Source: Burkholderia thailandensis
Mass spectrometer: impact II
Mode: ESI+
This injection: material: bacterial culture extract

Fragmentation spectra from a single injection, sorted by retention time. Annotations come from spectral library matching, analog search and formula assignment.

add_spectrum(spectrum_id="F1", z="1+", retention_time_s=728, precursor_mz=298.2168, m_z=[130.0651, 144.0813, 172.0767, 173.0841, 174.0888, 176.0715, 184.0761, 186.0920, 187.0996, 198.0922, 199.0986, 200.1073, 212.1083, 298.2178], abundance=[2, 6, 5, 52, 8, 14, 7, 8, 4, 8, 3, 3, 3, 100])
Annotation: Likely formula C20H27NO ([M+H]+, ion C20H28NO+). Class: Quinolines and derivatives.
Ranked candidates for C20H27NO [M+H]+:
- 0.08 2-dec-2-enyl-3-methyl-1H-quinolin-4-one, CCCCCCCC=CCc1[nH]c2ccccc2c(=O)c1C (in silico)
- 0.07 3-ethyl-2-non-2-enyl-1H-quinolin-4-one, CCCCCCC=CCc1[nH]c2ccccc2c(=O)c1CC
- 0.04 1,3-dimethyl-2-[(E)-non-2-enyl]quinolin-4-one, CCCCCCC=CCc1c(C)c(=O)c2ccccc2n1C
- 0.81 none of these
Assigned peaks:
- m/z 130.0651 C9H8N+ (C11H20O lost)
- m/z 144.0813 C10H10N+ (C10H18O lost)
- m/z 172.0767 C11H10NO+ (C9H18 lost)
- m/z 173.0841 C11H11NO+•
- m/z 184.0761 C12H10NO+ (C8H18 lost)
- m/z 186.0920 C12H12NO+ (C8H16 lost)
- m/z 198.0922 C13H12NO+ (C7H16 lost)
- m/z 200.1073 C13H14NO+ (C7H14 lost)
- m/z 212.1083 C14H14NO+ (C6H14 lost)
- m/z 298.2178 precursor

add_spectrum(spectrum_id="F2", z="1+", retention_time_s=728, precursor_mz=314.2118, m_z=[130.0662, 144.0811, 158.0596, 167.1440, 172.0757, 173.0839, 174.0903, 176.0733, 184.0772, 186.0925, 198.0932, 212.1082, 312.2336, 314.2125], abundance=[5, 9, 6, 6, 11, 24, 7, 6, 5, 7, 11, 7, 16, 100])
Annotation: Likely formula C20H27NO2 ([M+H]+, ion C20H28NO2+). Class: Quinolines and derivatives.
Ranked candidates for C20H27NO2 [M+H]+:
- 0.10 1-methoxy-3-methyl-2-[(E)-non-2-enyl]quinolin-4-one, CCCCCCC=CCc1c(C)c(=O)c2ccccc2n1OC
- 0.04 2-((Z)-undec-4'-enyl)-4-hydroxyquinoline N-oxide, CCCCCCC=CCCCc1cc(O)c2ccccc2[n+]1[O-]
- 0.03 CCCCCCCC=CCc1c(C)c(O)c2ccccc2[n+]1[O-] (in silico)
- 0.83 none of these
Assigned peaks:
- m/z 130.0662 C9H8N+ (C11H20O2 lost)
- m/z 144.0811 C10H10N+ (C10H18O2 lost)
- m/z 158.0596 C10H8NO+ (C10H20O lost)
- m/z 167.1440 C11H19O+ (C9H9NO lost)
- m/z 172.0757 C11H10NO+ (C9H18O lost)
- m/z 173.0839 C11H11NO+•
- m/z 174.0903 C11H12NO+ (C9H16O lost)
- m/z 184.0772 C12H10NO+ (C8H18O lost)
- m/z 186.0925 C12H12NO+ (C8H16O lost)
- m/z 212.1082 C14H14NO+ (C6H14O lost)
- m/z 314.2125 precursor

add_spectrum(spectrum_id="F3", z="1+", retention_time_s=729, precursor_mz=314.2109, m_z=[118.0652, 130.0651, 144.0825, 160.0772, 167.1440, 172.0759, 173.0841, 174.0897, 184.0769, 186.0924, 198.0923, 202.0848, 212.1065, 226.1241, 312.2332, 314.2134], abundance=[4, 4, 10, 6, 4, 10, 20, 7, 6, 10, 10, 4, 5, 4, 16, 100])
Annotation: Likely formula C20H27NO2 ([M+H]+, ion C20H28NO2+). Class: Quinolines and derivatives.
Ranked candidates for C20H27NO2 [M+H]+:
- 0.10 1-methoxy-3-methyl-2-[(E)-non-2-enyl]quinolin-4-one, CCCCCCC=CCc1c(C)c(=O)c2ccccc2n1OC
- 0.04 2-((Z)-undec-4'-enyl)-4-hydroxyquinoline N-oxide, CCCCCCC=CCCCc1cc(O)c2ccccc2[n+]1[O-]
- 0.03 CCCCCCCC=CCc1c(C)c(O)c2ccccc2[n+]1[O-] (in silico)
- 0.83 none of these
Assigned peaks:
- m/z 118.0652 C8H8N+ (C12H20O2 lost)
- m/z 130.0651 C9H8N+ (C11H20O2 lost)
- m/z 167.1440 C11H19O+ (C9H9NO lost)
- m/z 172.0759 C11H10NO+ (C9H18O lost)
- m/z 173.0841 C11H11NO+•
- m/z 184.0769 C12H10NO+ (C8H18O lost)
- m/z 186.0924 C12H12NO+ (C8H16O lost)
- m/z 198.0923 C13H12NO+ (C7H16O lost)
- m/z 212.1065 C14H14NO+ (C6H14O lost)
- m/z 226.1241 C15H16NO+ (C5H12O lost)
- m/z 314.2134 precursor

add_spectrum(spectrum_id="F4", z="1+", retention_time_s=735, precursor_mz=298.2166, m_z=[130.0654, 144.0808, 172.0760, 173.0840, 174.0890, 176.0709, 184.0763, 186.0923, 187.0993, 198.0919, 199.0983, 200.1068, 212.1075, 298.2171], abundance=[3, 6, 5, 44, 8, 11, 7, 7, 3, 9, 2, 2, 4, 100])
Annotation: Likely formula C20H27NO ([M+H]+, ion C20H28NO+).
Ranked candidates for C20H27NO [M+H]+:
- 0.08 2-dec-2-enyl-3-methyl-1H-quinolin-4-one, CCCCCCCC=CCc1[nH]c2ccccc2c(=O)c1C (in silico)
- 0.07 3-ethyl-2-non-2-enyl-1H-quinolin-4-one, CCCCCCC=CCc1[nH]c2ccccc2c(=O)c1CC
- 0.04 1,3-dimethyl-2-[(E)-non-2-enyl]quinolin-4-one, CCCCCCC=CCc1c(C)c(=O)c2ccccc2n1C
- 0.81 none of these
Assigned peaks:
- m/z 130.0654 C9H8N+ (C11H20O lost)
- m/z 144.0808 C10H10N+ (C10H18O lost)
- m/z 172.0760 C11H10NO+ (C9H18 lost)
- m/z 173.0840 C11H11NO+•
- m/z 184.0763 C12H10NO+ (C8H18 lost)
- m/z 186.0923 C12H12NO+ (C8H16 lost)
- m/z 198.0919 C13H12NO+ (C7H16 lost)
- m/z 200.1068 C13H14NO+ (C7H14 lost)
- m/z 212.1075 C14H14NO+ (C6H14 lost)
- m/z 298.2171 precursor

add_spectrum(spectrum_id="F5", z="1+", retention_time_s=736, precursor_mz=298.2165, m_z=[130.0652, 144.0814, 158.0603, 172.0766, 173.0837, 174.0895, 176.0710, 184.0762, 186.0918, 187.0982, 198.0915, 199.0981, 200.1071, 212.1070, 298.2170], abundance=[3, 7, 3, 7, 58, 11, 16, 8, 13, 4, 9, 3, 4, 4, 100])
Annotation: Likely formula C20H27NO ([M+H]+, ion C20H28NO+).
Ranked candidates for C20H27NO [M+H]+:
- 0.08 2-dec-2-enyl-3-methyl-1H-quinolin-4-one, CCCCCCCC=CCc1[nH]c2ccccc2c(=O)c1C (in silico)
- 0.07 3-ethyl-2-non-2-enyl-1H-quinolin-4-one, CCCCCCC=CCc1[nH]c2ccccc2c(=O)c1CC
- 0.04 1,3-dimethyl-2-[(E)-non-2-enyl]quinolin-4-one, CCCCCCC=CCc1c(C)c(=O)c2ccccc2n1C
- 0.81 none of these
Assigned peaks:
- m/z 130.0652 C9H8N+ (C11H20O lost)
- m/z 144.0814 C10H10N+ (C10H18O lost)
- m/z 158.0603 C10H8NO+ (C10H20 lost)
- m/z 172.0766 C11H10NO+ (C9H18 lost)
- m/z 173.0837 C11H11NO+•
- m/z 184.0762 C12H10NO+ (C8H18 lost)
- m/z 186.0918 C12H12NO+ (C8H16 lost)
- m/z 198.0915 C13H12NO+ (C7H16 lost)
- m/z 200.1071 C13H14NO+ (C7H14 lost)
- m/z 212.1070 C14H14NO+ (C6H14 lost)
- m/z 298.2170 precursor

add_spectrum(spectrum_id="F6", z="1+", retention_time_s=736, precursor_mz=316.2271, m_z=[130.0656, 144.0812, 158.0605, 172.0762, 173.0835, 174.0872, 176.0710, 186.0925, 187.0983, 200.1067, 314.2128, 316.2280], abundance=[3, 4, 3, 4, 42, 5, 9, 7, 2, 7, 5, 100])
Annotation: Likely formula C20H29NO2 ([M+H]+, ion C20H30NO2+). Class: Quinolines and derivatives.
Ranked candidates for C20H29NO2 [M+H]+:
- 0.25 2-decyl-1-hydroxy-3-methylquinolin-4-one, CCCCCCCCCCc1c(C)c(=O)c2ccccc2n1O
- 0.07 3-decyl-1-hydroxy-2-methylquinolin-4-one, CCCCCCCCCCc1c(C)n(O)c2ccccc2c1=O
- 0.06 1-methoxy-3-methyl-2-nonylquinolin-4-one, CCCCCCCCCc1c(C)c(=O)c2ccccc2n1OC
- 0.62 none of these
Assigned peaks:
- m/z 130.0656 C9H8N+ (C11H22O2 lost)
- m/z 144.0812 C10H10N+ (C10H20O2 lost)
- m/z 158.0605 C10H8NO+ (C10H22O lost)
- m/z 172.0762 C11H10NO+ (C9H20O lost)
- m/z 173.0835 C11H11NO+•
- m/z 176.0710 C10H10NO2+ (C10H20 lost)
- m/z 186.0925 C12H12NO+ (C8H18O lost)
- m/z 200.1067 C13H14NO+ (C7H16O lost)
- m/z 316.2280 precursor

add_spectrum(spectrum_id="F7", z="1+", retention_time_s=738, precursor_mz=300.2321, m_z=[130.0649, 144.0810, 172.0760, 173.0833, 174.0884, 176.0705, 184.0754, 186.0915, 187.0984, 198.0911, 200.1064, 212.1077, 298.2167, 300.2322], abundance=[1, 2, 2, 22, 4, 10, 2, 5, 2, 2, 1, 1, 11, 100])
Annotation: Likely formula C20H29NO ([M+H]+, ion C20H30NO+).
Ranked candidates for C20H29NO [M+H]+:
- 0.19 2-decyl-3-methyl-1H-quinolin-4-one, CCCCCCCCCCc1[nH]c2ccccc2c(=O)c1C (in silico)
- 0.04 2-Undecyl-4(1H)-quinolinone, CCCCCCCCCCCc1cc(=O)c2ccccc2[nH]1
- 0.04 CCCCCCCCCCc1cc(OC)c2ccccc2n1
- 0.04 2-(6,7-dimethyloctyl)-3-methyl-1H-quinolin-4-one, Cc1c(CCCCCC(C)C(C)C)[nH]c2ccccc2c1=O
- 0.03 1-methyl-2-n-decylquinolin-4(1h)-one, CCCCCCCCCCc1cc(=O)c2ccccc2n1C
- 0.66 none of these
Assigned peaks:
- m/z 130.0649 C9H8N+ (C11H22O lost)
- m/z 144.0810 C10H10N+ (C10H20O lost)
- m/z 172.0760 C11H10NO+ (C9H20 lost)
- m/z 173.0833 C11H11NO+•
- m/z 186.0915 C12H12NO+ (C8H18 lost)
- m/z 200.1064 C13H14NO+ (C7H16 lost)
- m/z 300.2322 precursor

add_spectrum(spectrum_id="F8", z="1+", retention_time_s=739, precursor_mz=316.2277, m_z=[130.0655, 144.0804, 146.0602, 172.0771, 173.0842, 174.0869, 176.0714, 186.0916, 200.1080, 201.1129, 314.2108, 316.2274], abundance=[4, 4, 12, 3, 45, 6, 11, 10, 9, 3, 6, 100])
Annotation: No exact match. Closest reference: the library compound, CCCCCCCCCc1c(C)c(O)c2ccccc2[n+]1[O-] ([M+H]+ 302.2115), shifted by +14.0157 (+CH2). So [M+H]+ of C20H29NO2. Probably one more CH2 (methylated form or homolog); the site is not known. Treat the relationship as a lead only.
Assigned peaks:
- m/z 130.0655 C9H8N+ (C11H22O2 lost)
- m/z 144.0804 C10H10N+ (C10H20O2 lost)
- m/z 172.0771 C11H10NO+ (C9H20O lost)
- m/z 173.0842 C11H11NO+•
- m/z 176.0714 C10H10NO2+ (C10H20 lost)
- m/z 186.0916 C12H12NO+ (C8H18O lost)
- m/z 200.1080 C13H14NO+ (C7H16O lost)
- m/z 316.2274 precursor

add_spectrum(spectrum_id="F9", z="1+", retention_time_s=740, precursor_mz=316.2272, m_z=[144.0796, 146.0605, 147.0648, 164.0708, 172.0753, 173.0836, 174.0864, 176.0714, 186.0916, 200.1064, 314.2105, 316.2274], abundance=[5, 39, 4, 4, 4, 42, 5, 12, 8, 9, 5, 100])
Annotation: Likely formula C20H29NO2 ([M+H]+, ion C20H30NO2+).
Ranked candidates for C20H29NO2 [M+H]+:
- 0.20 1-oxido-2-undecyl-1H-quinolin-1-ium-4-one, CCCCCCCCCCCC1=CC(=O)c2ccccc2[NH+]1[O-]
- 0.10 2-decyl-1-hydroxy-3-methylquinolin-4-one, CCCCCCCCCCc1c(C)c(=O)c2ccccc2n1O
- 0.04 3-decyl-1-hydroxy-2-methylquinolin-4-one, CCCCCCCCCCc1c(C)n(O)c2ccccc2c1=O
- 0.03 1-methoxy-3-methyl-2-nonylquinolin-4-one, CCCCCCCCCc1c(C)c(=O)c2ccccc2n1OC
- 0.63 none of these
Assigned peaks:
- m/z 146.0605 C9H8NO+ (C11H22O lost)
- m/z 164.0708 C9H10NO2+ (C11H20 lost)
- m/z 172.0753 C11H10NO+ (C9H20O lost)
- m/z 173.0836 C11H11NO+•
- m/z 176.0714 C10H10NO2+ (C10H20 lost)
- m/z 186.0916 C12H12NO+ (C8H18O lost)
- m/z 200.1064 C13H14NO+ (C7H16O lost)
- m/z 316.2274 precursor

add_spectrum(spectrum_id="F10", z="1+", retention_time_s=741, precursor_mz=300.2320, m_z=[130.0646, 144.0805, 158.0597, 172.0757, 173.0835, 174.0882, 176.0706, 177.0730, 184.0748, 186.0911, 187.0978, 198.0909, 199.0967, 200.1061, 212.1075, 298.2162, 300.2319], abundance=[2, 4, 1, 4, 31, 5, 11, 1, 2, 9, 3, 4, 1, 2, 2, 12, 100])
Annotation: Likely formula C20H29NO ([M+H]+, ion C20H30NO+). Class: Quinolines and derivatives.
Ranked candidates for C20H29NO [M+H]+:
- 0.19 2-decyl-3-methyl-1H-quinolin-4-one, CCCCCCCCCCc1[nH]c2ccccc2c(=O)c1C (in silico)
- 0.04 2-Undecyl-4(1H)-quinolinone, CCCCCCCCCCCc1cc(=O)c2ccccc2[nH]1
- 0.04 CCCCCCCCCCc1cc(OC)c2ccccc2n1
- 0.04 2-(6,7-dimethyloctyl)-3-methyl-1H-quinolin-4-one, Cc1c(CCCCCC(C)C(C)C)[nH]c2ccccc2c1=O
- 0.03 1-methyl-2-n-decylquinolin-4(1h)-one, CCCCCCCCCCc1cc(=O)c2ccccc2n1C
- 0.66 none of these
Assigned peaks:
- m/z 130.0646 C9H8N+ (C11H22O lost)
- m/z 144.0805 C10H10N+ (C10H20O lost)
- m/z 158.0597 C10H8NO+ (C10H22 lost)
- m/z 172.0757 C11H10NO+ (C9H20 lost)
- m/z 173.0835 C11H11NO+•
- m/z 186.0911 C12H12NO+ (C8H18 lost)
- m/z 200.1061 C13H14NO+ (C7H16 lost)
- m/z 300.2319 precursor

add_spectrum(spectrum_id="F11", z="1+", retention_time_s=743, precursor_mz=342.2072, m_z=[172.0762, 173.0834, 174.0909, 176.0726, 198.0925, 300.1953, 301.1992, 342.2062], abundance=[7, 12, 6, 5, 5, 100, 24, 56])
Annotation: Ion formula C21H28NO3+; adduct and structure open. Class: Quinolines and derivatives.
Assigned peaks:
- m/z 172.0762 C11H10NO+ (C10H18O2 lost)
- m/z 173.0834 C11H11NO+•
- m/z 174.0909 C11H12NO+ (C10H16O2 lost)
- m/z 198.0925 C13H12NO+ (C8H16O2 lost)
- m/z 300.1953 C19H26NO2+ (C2H2O lost)
- m/z 342.2062 precursor

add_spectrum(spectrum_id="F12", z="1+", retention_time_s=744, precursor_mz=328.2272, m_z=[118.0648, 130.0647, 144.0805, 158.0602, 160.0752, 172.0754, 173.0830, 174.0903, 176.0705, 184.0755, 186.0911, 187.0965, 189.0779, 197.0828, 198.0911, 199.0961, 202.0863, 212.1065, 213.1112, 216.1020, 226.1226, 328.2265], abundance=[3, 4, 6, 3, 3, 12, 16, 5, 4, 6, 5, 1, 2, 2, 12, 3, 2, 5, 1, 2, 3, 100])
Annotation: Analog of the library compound (CCCCCCC=CCc1c(C)c(O)c2ccccc2[n+]1[O-]); mass difference +28.0313, +C2H4. Formula C21H29NO2, [M+H]+.
Assigned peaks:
- m/z 118.0648 C8H8N+
- m/z 130.0647 C9H8N+ (C12H22O2 lost)
- m/z 144.0805 C10H10N+ (C11H20O2 lost)
- m/z 158.0602 C10H8NO+ (C11H22O lost)
- m/z 160.0752 C10H10NO+ (C11H20O lost)
- m/z 172.0754 C11H10NO+ (C10H20O lost)
- m/z 173.0830 C11H11NO+•
- m/z 174.0903 C11H12NO+ (C10H18O lost)
- m/z 176.0705 C10H10NO2+ (C11H20 lost)
- m/z 184.0755 C12H10NO+ (C9H20O lost)
- m/z 186.0911 C12H12NO+ (C9H18O lost)
- m/z 189.0779 C11H11NO2+•
- m/z 197.0828 C13H11NO+•
- m/z 198.0911 C13H12NO+ (C8H18O lost)
- m/z 202.0863 C12H12NO2+ (C9H18 lost)
- m/z 212.1065 C14H14NO+ (C7H16O lost)
- m/z 216.1020 C13H14NO2+ (C8H16 lost)
- m/z 226.1226 C15H16NO+ (C6H14O lost)
- m/z 328.2265 precursor

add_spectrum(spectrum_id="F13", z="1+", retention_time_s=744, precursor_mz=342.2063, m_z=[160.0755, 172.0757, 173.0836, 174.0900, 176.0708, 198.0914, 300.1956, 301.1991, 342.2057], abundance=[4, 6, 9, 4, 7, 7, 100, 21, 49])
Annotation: Ion formula C21H28NO3+; adduct and structure open. Class: Quinolines and derivatives.
Assigned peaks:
- m/z 160.0755 C10H10NO+ (C11H18O2 lost)
- m/z 172.0757 C11H10NO+ (C10H18O2 lost)
- m/z 176.0708 C10H10NO2+ (C11H18O lost)
- m/z 198.0914 C13H12NO+ (C8H16O2 lost)
- m/z 300.1956 C19H26NO2+ (C2H2O lost)
- m/z 342.2057 precursor

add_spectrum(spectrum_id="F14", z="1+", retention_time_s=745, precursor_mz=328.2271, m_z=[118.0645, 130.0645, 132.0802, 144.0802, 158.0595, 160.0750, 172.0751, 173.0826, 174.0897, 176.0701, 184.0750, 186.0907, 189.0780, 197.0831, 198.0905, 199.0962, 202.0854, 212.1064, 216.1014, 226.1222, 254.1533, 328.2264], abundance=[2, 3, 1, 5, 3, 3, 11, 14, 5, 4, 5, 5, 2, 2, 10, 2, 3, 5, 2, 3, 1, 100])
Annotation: Level 4: C21H29NO2 | [M+H]+.
Assigned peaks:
- m/z 118.0645 C8H8N+
- m/z 130.0645 C9H8N+ (C12H22O2 lost)
- m/z 132.0802 C9H10N+ (C12H20O2 lost)
- m/z 144.0802 C10H10N+ (C11H20O2 lost)
- m/z 158.0595 C10H8NO+ (C11H22O lost)
- m/z 160.0750 C10H10NO+ (C11H20O lost)
- m/z 172.0751 C11H10NO+ (C10H20O lost)
- m/z 173.0826 C11H11NO+•
- m/z 176.0701 C10H10NO2+ (C11H20 lost)
- m/z 184.0750 C12H10NO+ (C9H20O lost)
- m/z 186.0907 C12H12NO+ (C9H18O lost)
- m/z 189.0780 C11H11NO2+•
- m/z 197.0831 C13H11NO+•
- m/z 198.0905 C13H12NO+ (C8H18O lost)
- m/z 202.0854 C12H12NO2+ (C9H18 lost)
- m/z 212.1064 C14H14NO+ (C7H16O lost)
- m/z 216.1014 C13H14NO2+ (C8H16 lost)
- m/z 226.1222 C15H16NO+ (C6H14O lost)
- m/z 254.1533 C17H20NO+ (C4H10O lost)
- m/z 328.2264 precursor

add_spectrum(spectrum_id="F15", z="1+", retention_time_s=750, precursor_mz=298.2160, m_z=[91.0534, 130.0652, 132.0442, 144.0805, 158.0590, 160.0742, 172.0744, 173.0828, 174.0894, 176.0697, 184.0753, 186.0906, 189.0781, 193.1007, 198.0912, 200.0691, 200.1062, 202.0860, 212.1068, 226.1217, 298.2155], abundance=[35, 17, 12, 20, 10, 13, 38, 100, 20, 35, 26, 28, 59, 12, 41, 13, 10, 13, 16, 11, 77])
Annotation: Likely formula C20H27NO ([M+H]+, ion C20H28NO+).
Ranked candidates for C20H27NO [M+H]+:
- 0.11 3-ethyl-2-non-1-enyl-1H-quinolin-4-one, CCCCCCCC=Cc1[nH]c2ccccc2c(=O)c1CC
- 0.07 1,3-dimethyl-2-[(E)-non-2-enyl]quinolin-4-one, CCCCCCC=CCc1c(C)c(=O)c2ccccc2n1C
- 0.06 2-dec-2-enyl-3-methyl-1H-quinolin-4-one, CCCCCCCC=CCc1[nH]c2ccccc2c(=O)c1C (in silico)
- 0.04 2-[(E)-dec-1-enyl]-1-methylquinolin-4-one, CCCCCCCCC=Cc1cc(=O)c2ccccc2n1C
- 0.72 none of these
Assigned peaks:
- m/z 91.0534 C7H7+
- m/z 130.0652 C9H8N+ (C11H20O lost)
- m/z 132.0442 C8H6NO+ (C12H22 lost)
- m/z 144.0805 C10H10N+ (C10H18O lost)
- m/z 173.0828 C11H11NO+•
- m/z 184.0753 C12H10NO+ (C8H18 lost)
- m/z 186.0906 C12H12NO+ (C8H16 lost)
- m/z 198.0912 C13H12NO+ (C7H16 lost)
- m/z 200.1062 C13H14NO+ (C7H14 lost)
- m/z 212.1068 C14H14NO+ (C6H14 lost)
- m/z 226.1217 C15H16NO+ (C5H12 lost)
- m/z 298.2155 precursor

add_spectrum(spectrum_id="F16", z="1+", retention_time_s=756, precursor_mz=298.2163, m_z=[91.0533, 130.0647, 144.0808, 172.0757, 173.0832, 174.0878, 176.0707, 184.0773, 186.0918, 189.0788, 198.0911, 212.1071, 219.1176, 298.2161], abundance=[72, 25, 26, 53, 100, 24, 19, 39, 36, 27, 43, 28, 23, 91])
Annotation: Likely formula C20H27NO ([M+H]+, ion C20H28NO+). Class: Quinolines and derivatives.
Ranked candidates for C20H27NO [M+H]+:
- 0.11 3-ethyl-2-non-1-enyl-1H-quinolin-4-one, CCCCCCCC=Cc1[nH]c2ccccc2c(=O)c1CC
- 0.07 1,3-dimethyl-2-[(E)-non-2-enyl]quinolin-4-one, CCCCCCC=CCc1c(C)c(=O)c2ccccc2n1C
- 0.06 2-dec-2-enyl-3-methyl-1H-quinolin-4-one, CCCCCCCC=CCc1[nH]c2ccccc2c(=O)c1C (in silico)
- 0.04 2-[(E)-dec-1-enyl]-1-methylquinolin-4-one, CCCCCCCCC=Cc1cc(=O)c2ccccc2n1C
- 0.72 none of these
Assigned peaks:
- m/z 91.0533 C7H7+
- m/z 130.0647 C9H8N+ (C11H20O lost)
- m/z 144.0808 C10H10N+ (C10H18O lost)
- m/z 172.0757 C11H10NO+ (C9H18 lost)
- m/z 173.0832 C11H11NO+•
- m/z 186.0918 C12H12NO+ (C8H16 lost)
- m/z 198.0911 C13H12NO+ (C7H16 lost)
- m/z 212.1071 C14H14NO+ (C6H14 lost)
- m/z 298.2161 precursor

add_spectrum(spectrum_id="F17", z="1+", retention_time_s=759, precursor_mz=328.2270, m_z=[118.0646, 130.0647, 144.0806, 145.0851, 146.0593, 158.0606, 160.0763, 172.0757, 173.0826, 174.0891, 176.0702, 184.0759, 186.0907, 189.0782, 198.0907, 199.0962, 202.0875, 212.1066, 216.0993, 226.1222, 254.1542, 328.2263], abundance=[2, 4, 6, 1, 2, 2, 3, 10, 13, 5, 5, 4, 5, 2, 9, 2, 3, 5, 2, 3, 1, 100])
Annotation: Likely formula C21H29NO2 ([M+H]+, ion C21H30NO2+).
Ranked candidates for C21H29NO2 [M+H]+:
- 0.13 CCCCCCCCC=CCc1c(C)c(O)c2ccccc2[n+]1[O-] (in silico)
- 0.87 none of these
Assigned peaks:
- m/z 118.0646 C8H8N+
- m/z 130.0647 C9H8N+ (C12H22O2 lost)
- m/z 144.0806 C10H10N+ (C11H20O2 lost)
- m/z 146.0593 C9H8NO+ (C12H22O lost)
- m/z 158.0606 C10H8NO+ (C11H22O lost)
- m/z 160.0763 C10H10NO+ (C11H20O lost)
- m/z 172.0757 C11H10NO+ (C10H20O lost)
- m/z 173.0826 C11H11NO+•
- m/z 176.0702 C10H10NO2+ (C11H20 lost)
- m/z 184.0759 C12H10NO+ (C9H20O lost)
- m/z 186.0907 C12H12NO+ (C9H18O lost)
- m/z 189.0782 C11H11NO2+•
- m/z 198.0907 C13H12NO+ (C8H18O lost)
- m/z 202.0875 C12H12NO2+ (C9H18 lost)
- m/z 212.1066 C14H14NO+ (C7H16O lost)
- m/z 226.1222 C15H16NO+ (C6H14O lost)
- m/z 254.1542 C17H20NO+ (C4H10O lost)
- m/z 328.2263 precursor

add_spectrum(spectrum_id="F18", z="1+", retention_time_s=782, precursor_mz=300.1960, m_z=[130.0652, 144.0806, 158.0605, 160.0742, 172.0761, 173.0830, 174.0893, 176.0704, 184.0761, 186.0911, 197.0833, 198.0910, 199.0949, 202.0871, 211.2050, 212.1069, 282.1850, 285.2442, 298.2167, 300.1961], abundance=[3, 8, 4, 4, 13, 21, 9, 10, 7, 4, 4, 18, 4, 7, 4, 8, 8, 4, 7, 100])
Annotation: Level 3: C19H25NO2 | [M+H]+ | C(=CCc1c(C)c(O)c2ccccc2[n+]1[O-])CCCCCC or isomer.
Assigned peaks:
- m/z 130.0652 C9H8N+ (C10H18O2 lost)
- m/z 144.0806 C10H10N+ (C9H16O2 lost)
- m/z 158.0605 C10H8NO+ (C9H18O lost)
- m/z 172.0761 C11H10NO+ (C8H16O lost)
- m/z 173.0830 C11H11NO+•
- m/z 176.0704 C10H10NO2+ (C9H16 lost)
- m/z 184.0761 C12H10NO+ (C7H16O lost)
- m/z 186.0911 C12H12NO+ (C7H14O lost)
- m/z 197.0833 C13H11NO+•
- m/z 198.0910 C13H12NO+ (C6H14O lost)
- m/z 202.0871 C12H12NO2+ (C7H14 lost)
- m/z 212.1069 C14H14NO+ (C5H12O lost)
- m/z 282.1850 C19H24NO+ (H2O lost)
- m/z 300.1961 precursor

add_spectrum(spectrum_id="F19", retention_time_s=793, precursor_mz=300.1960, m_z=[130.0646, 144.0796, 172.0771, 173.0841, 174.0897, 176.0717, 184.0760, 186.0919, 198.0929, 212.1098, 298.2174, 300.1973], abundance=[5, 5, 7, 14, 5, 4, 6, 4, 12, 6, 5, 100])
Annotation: Unknown.

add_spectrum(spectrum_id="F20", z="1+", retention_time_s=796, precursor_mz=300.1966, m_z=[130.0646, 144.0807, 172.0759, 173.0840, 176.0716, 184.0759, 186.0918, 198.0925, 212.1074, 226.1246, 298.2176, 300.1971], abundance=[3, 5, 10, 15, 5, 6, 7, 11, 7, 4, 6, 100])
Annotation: [M+H]+ of C19H25NO2; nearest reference CCCCCCC=CCc1c(C)c(O)c2ccccc2[n+]1[O-], or a close isomer.
Assigned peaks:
- m/z 130.0646 C9H8N+ (C10H18O2 lost)
- m/z 144.0807 C10H10N+ (C9H16O2 lost)
- m/z 172.0759 C11H10NO+ (C8H16O lost)
- m/z 173.0840 C11H11NO+•
- m/z 176.0716 C10H10NO2+ (C9H16 lost)
- m/z 184.0759 C12H10NO+ (C7H16O lost)
- m/z 186.0918 C12H12NO+ (C7H14O lost)
- m/z 198.0925 C13H12NO+ (C6H14O lost)
- m/z 212.1074 C14H14NO+ (C5H12O lost)
- m/z 300.1971 precursor

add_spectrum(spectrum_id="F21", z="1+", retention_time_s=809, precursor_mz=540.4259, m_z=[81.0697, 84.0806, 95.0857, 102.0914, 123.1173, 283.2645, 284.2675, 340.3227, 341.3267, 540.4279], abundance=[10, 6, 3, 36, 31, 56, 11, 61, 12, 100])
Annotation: Likely formula C31H57NO6 ([M+H]+, ion C31H58NO6+).
Ranked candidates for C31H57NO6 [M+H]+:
- 0.23 CCCCCCCCCCCCCCCC(=O)OCCN1C(C)(C)CC(OC(=O)CCC(=O)O)CC1(C)C (in silico)
- 0.77 none of these
Assigned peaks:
- m/z 81.0697 C6H9+
- m/z 84.0806 C5H10N+
- m/z 95.0857 C7H11+
- m/z 102.0914 C5H12NO+
- m/z 123.1173 C9H15+
- m/z 283.2645 C18H35O2+
- m/z 340.3227 C21H42NO2+
- m/z 540.4279 precursor

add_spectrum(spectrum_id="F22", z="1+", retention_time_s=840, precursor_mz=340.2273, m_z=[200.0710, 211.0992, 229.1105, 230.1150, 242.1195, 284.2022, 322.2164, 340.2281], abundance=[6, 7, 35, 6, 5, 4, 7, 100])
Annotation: Likely formula C22H29NO2 ([M+H]+, ion C22H30NO2+).
Assigned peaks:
- m/z 200.0710 C12H10NO2+ (C10H20 lost)
- m/z 211.0992 C14H13NO+•
- m/z 229.1105 C14H15NO2+•
- m/z 242.1195 C15H16NO2+ (C7H14 lost)
- m/z 284.2022 C19H26NO+ (C3H4O lost)
- m/z 322.2164 C22H28NO+ (H2O lost)
- m/z 340.2281 precursor

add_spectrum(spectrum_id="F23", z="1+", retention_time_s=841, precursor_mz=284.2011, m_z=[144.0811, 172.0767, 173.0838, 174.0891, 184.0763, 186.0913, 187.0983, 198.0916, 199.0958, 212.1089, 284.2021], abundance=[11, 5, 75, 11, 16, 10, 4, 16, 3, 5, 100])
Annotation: Ion formula C19H26NO+; adduct and structure open. Class: Quinolines and derivatives.
Assigned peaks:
- m/z 144.0811 C10H10N+ (C9H16O lost)
- m/z 172.0767 C11H10NO+ (C8H16 lost)
- m/z 173.0838 C11H11NO+•
- m/z 184.0763 C12H10NO+ (C7H16 lost)
- m/z 186.0913 C12H12NO+ (C7H14 lost)
- m/z 198.0916 C13H12NO+ (C6H14 lost)
- m/z 284.2021 precursor

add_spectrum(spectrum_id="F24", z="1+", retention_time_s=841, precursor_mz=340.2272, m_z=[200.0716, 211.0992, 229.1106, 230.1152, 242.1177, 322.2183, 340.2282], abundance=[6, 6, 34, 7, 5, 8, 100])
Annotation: Likely formula C22H29NO2 ([M+H]+, ion C22H30NO2+).
Assigned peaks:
- m/z 200.0716 C12H10NO2+ (C10H20 lost)
- m/z 211.0992 C14H13NO+•
- m/z 229.1106 C14H15NO2+•
- m/z 242.1177 C15H16NO2+ (C7H14 lost)
- m/z 322.2183 C22H28NO+ (H2O lost)
- m/z 340.2282 precursor

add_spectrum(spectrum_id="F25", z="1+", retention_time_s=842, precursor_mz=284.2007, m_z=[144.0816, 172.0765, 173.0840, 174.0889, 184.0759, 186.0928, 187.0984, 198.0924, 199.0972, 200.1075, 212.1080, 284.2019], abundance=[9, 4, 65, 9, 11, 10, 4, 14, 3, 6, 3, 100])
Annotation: Ion formula C19H26NO+; adduct and structure open. Class: Quinolines and derivatives.
Assigned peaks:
- m/z 144.0816 C10H10N+ (C9H16O lost)
- m/z 172.0765 C11H10NO+ (C8H16 lost)
- m/z 173.0840 C11H11NO+•
- m/z 184.0759 C12H10NO+ (C7H16 lost)
- m/z 186.0928 C12H12NO+ (C7H14 lost)
- m/z 198.0924 C13H12NO+ (C6H14 lost)
- m/z 200.1075 C13H14NO+ (C6H12 lost)
- m/z 212.1080 C14H14NO+ (C5H12 lost)
- m/z 284.2019 precursor
